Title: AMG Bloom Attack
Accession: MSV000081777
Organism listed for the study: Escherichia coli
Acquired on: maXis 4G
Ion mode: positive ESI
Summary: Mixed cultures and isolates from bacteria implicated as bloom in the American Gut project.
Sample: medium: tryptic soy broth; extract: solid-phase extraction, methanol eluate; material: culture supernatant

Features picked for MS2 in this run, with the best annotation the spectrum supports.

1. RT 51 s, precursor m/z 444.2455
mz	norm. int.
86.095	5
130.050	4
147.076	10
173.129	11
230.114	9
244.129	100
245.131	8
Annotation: C19H34N5O7+; most likely C19H33N5O7 as [M+H]+. No structure assigned.
Ranked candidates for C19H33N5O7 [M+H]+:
  CCC(C)C(NC(=O)C(N)CO)C(=O)N1CCCC1C(=O)NC(CCC(N)=O)C(=O)O (in silico) (13%)
  CC(C)CC(NC(=O)C(N)CO)C(=O)N1CCCC1C(=O)NC(CCC(N)=O)C(=O)O (in silico) (6%)
  not listed (81%)
Peak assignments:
  86.095 C5H12N+
  130.050 C5H8NO3+
  147.076 C5H11N2O3+
  173.129 C8H17N2O2+
  230.114 C9H16N3O4+
  244.129 C10H18N3O4+

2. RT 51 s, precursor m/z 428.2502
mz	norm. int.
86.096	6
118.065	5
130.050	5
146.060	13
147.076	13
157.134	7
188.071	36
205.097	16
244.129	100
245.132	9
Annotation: C19H34N5O6+; most likely C19H33N5O6 as [M+H]+. No structure assigned. Likely class: Polypeptides.
Ranked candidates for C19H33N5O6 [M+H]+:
  CC(C)CC(NC(=O)C(C)N)C(=O)N1CCCC1C(=O)NC(CCC(N)=O)C(=O)O (in silico) (13%)
  CCC(C)C(NC(=O)C(C)N)C(=O)N1CCCC1C(=O)NC(CCC(N)=O)C(=O)O (in silico) (8%)
  not listed (79%)
Peak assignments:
  86.096 C5H12N+
  118.065 C8H8N+
  130.050 C5H8NO3+
  146.060 C9H8NO+
  147.076 C5H11N2O3+
  157.134 C8H17N2O+
  188.071 C11H10NO2+
  205.097 C11H13N2O2+
  244.129 C10H18N3O4+ loss of C9H16N2O2

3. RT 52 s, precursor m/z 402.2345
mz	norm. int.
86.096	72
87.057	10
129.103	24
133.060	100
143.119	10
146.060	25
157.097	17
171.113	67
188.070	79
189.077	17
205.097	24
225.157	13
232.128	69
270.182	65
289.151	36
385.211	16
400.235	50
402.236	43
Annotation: C17H32N5O6+; most likely C17H31N5O6 as [M+H]+. No structure assigned. Likely class: Polypeptides.
Ranked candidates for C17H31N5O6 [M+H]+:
  CCC(C)C(N)C(=O)NCC(=O)NC(C(=O)NC(CC(N)=O)C(=O)O)C(C)C (in silico) (7%)
  CC(C)CC(N)C(=O)NCC(=O)NC(C(=O)NC(CC(N)=O)C(=O)O)C(C)C (in silico) (5%)
  not listed (88%)
Peak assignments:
  86.096 C5H12N+
  87.057 C3H7N2O+
  129.103 C6H13N2O+
  133.060 C4H9N2O3+
  143.119 C7H15N2O+
  146.060 C9H8NO+
  157.097 C7H13N2O2+
  171.113 C8H15N2O2+
  188.070 C11H10NO2+
  205.097 C11H13N2O2+ loss of C6H19N3O4
  225.157 C7H21N4O4+ loss of C10H11NO2
  232.128 C9H18N3O4+ loss of C8H14N2O2
  270.182 C13H24N3O3+ loss of C4H8N2O3
  289.151 C11H21N4O5+ loss of C6H11NO
  385.211 C17H29N4O6+ loss of NH3
  402.236 C17H32N5O6+ precursor

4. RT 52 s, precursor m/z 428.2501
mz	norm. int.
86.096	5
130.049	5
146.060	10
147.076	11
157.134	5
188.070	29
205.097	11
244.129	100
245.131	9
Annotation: C19H34N5O6+; most likely C19H33N5O6 as [M+H]+. No structure assigned. Likely class: Polypeptides.
Ranked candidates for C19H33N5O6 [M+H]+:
  CC(C)CC(NC(=O)C(C)N)C(=O)N1CCCC1C(=O)NC(CCC(N)=O)C(=O)O (in silico) (13%)
  CCC(C)C(NC(=O)C(C)N)C(=O)N1CCCC1C(=O)NC(CCC(N)=O)C(=O)O (in silico) (8%)
  not listed (79%)
Peak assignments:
  86.096 C5H12N+
  130.049 C5H8NO3+
  146.060 C9H8NO+
  147.076 C5H11N2O3+
  157.134 C8H17N2O+
  188.070 C11H10NO2+
  205.097 C11H13N2O2+
  244.129 C10H18N3O4+ loss of C9H16N2O2

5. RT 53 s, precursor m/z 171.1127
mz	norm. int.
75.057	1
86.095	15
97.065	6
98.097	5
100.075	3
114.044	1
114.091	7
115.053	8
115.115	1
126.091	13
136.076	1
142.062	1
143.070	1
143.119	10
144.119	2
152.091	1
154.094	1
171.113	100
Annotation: Composition C8H15N2O2+; not identified further. Likely class: Carboxylic acids and derivatives. Possibly formed in the source.
Peak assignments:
  75.057 C2H7N2O+ loss of C6H8O
  86.095 C5H12N+ loss of C3H3NO2
  97.065 C6H9O+ loss of C2H6N2O
  98.097 C6H12N+ loss of C2H3NO2
  100.075 C5H10NO+ loss of C3H5NO
  114.091 C6H12NO+ loss of C2H3NO
  126.091 C7H12NO+ loss of CH3NO
  136.076 C8H10NO+ loss of H2O + NH3
  143.119 C7H15N2O+ loss of CO
  171.113 C8H15N2O2+ precursor

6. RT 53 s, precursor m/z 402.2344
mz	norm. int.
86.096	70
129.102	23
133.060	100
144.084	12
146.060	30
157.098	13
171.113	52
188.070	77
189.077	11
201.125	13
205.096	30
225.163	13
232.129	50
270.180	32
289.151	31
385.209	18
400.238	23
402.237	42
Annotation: C17H32N5O6+; most likely C17H31N5O6 as [M+H]+. No structure assigned. Likely class: Polypeptides.
Peak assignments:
  86.096 C5H12N+
  129.102 C6H13N2O+
  133.060 C4H9N2O3+
  146.060 C9H8NO+
  157.098 C7H13N2O2+
  171.113 C8H15N2O2+
  188.070 C11H10NO2+
  201.125 C9H17N2O3+
  205.096 C11H13N2O2+ loss of C6H19N3O4
  232.129 C9H18N3O4+ loss of C8H14N2O2
  289.151 C11H21N4O5+ loss of C6H11NO
  385.209 C17H29N4O6+ loss of NH3
  402.237 C17H32N5O6+ precursor

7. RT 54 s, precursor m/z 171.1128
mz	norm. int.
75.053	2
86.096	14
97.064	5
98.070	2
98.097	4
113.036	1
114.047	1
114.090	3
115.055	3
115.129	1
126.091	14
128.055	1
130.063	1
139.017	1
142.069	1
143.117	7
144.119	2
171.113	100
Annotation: Composition C8H15N2O2+; not identified further. Likely class: Carboxylic acids and derivatives. Possibly formed in the source.
Peak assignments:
  86.096 C5H12N+ loss of C3H3NO2
  97.064 C6H9O+ loss of C2H6N2O
  98.097 C6H12N+ loss of C2H3NO2
  113.036 C4H5N2O2+ loss of C4H10
  114.090 C6H12NO+ loss of C2H3NO
  126.091 C7H12NO+ loss of CH3NO
  143.117 C7H15N2O+ loss of CO
  171.113 C8H15N2O2+ precursor

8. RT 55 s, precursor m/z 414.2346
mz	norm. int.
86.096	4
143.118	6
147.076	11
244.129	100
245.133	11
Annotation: C18H32N5O6+; most likely C18H31N5O6 as [M+H]+. No structure assigned. Likely class: Polypeptides.
Ranked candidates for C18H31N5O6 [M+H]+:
  CCC(C)C(NC(=O)CN)C(=O)N1CCCC1C(=O)NC(CCC(N)=O)C(=O)O (in silico) (11%)
  CC(C)CC(NC(=O)CN)C(=O)N1CCCC1C(=O)NC(CCC(N)=O)C(=O)O (in silico) (5%)
  not listed (84%)
Peak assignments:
  86.096 C5H12N+
  143.118 C7H15N2O+
  147.076 C5H11N2O3+
  244.129 C10H18N3O4+ loss of C8H14N2O2

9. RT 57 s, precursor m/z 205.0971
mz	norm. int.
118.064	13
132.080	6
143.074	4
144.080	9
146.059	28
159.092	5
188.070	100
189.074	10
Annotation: [M+H]+ of Tryptophan (C11H12N2O2); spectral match. NC(Cc1c[nH]c2ccccc12)C(=O)O Ambiguous: O=C(O)CNCc1c[nH]c2ccccc12 fits too. Class: Organoheterocyclic compounds > Indoles and derivatives. May be an in-source fragment of 6.
Peak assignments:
  118.064 C8H8N+ loss of C3H5NO2
  132.080 C9H10N+ loss of C2H3NO2
  144.080 C10H10N+ loss of CH3NO2
  146.059 C9H8NO+ loss of C2H5NO
  159.092 C10H11N2+ loss of CH2O2
  188.070 C11H10NO2+ loss of NH3

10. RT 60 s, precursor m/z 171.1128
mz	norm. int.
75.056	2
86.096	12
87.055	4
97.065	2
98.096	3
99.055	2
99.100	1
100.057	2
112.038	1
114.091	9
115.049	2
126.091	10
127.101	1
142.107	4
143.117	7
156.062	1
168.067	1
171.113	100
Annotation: C8H15N2O2+; most likely C8H14N2O2 as [M+H]+. No structure assigned. Likely class: Carboxylic acids and derivatives.
Ranked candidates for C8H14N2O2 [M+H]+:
  3-(2-methylpropyl)piperazine-2,5-dione, CC(C)CC1NC(=O)CNC1=O (19%)
  CCC(C)C1NC(=O)CNC1=O (15%)
  not listed (66%)
Peak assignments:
  75.056 C2H7N2O+ loss of C6H8O
  86.096 C5H12N+ loss of C3H3NO2
  87.055 C3H7N2O+ loss of C5H8O
  97.065 C6H9O+ loss of C2H6N2O
  98.096 C6H12N+ loss of C2H3NO2
  99.055 C4H7N2O+ loss of C4H8O
  112.038 C5H6NO2+ loss of C3H9N
  114.091 C6H12NO+ loss of C2H3NO
  115.049 C4H7N2O2+ loss of C4H8
  126.091 C7H12NO+ loss of CH3NO
  143.117 C7H15N2O+ loss of CO
  171.113 C8H15N2O2+ precursor

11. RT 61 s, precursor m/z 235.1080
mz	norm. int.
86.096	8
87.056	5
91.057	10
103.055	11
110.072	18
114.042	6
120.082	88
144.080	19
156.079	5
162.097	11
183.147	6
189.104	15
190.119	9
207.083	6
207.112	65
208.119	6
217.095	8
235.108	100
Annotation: C12H15N2O3+; most likely C12H14N2O3 as [M+H]+. No structure assigned.
Peak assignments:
  87.056 C3H7N2O+ loss of C9H8O2
  103.055 C8H7+ loss of C4H8N2O3
  120.082 C8H10N+ loss of C4H5NO3
  144.080 C10H10N+ loss of C2H5NO3
  207.112 C11H15N2O2+ loss of CO
  235.108 C12H15N2O3+ precursor

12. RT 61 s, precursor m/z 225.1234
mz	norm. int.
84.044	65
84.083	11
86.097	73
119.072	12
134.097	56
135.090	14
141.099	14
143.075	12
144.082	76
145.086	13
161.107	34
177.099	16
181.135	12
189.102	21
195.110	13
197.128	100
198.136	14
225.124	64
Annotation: Composition C11H17N2O3+; not identified further.
Ranked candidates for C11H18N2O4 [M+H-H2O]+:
  Pyroglutamylleucine, CC(C)CC(NC(=O)C1CCC(=O)N1)C(=O)O (17%)
  CC(C)CC1NC(=O)C(CCC(=O)O)NC1=O (6%)
  3-(5-butan-2-yl-3,6-dioxopiperazin-2-yl)propanoic acid, CCC(C)C1NC(=O)C(CCC(=O)O)NC1=O (4%)
  not listed (73%)
Peak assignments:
  84.044 C4H6NO+ loss of C7H11NO2
  86.097 C5H12N+ loss of C6H5NO3
  134.097 C9H12N+ loss of C2H5NO3
  135.090 C8H11N2+ loss of C3H6O3
  144.082 C10H10N+ loss of CH7NO3
  161.107 C10H13N2+ loss of CH2O2 + H2O
  181.135 C10H17N2O+ loss of CO2
  189.102 C11H13N2O+ loss of 2 H2O
  197.128 C10H17N2O2+ loss of CO
  225.124 C11H17N2O3+ precursor
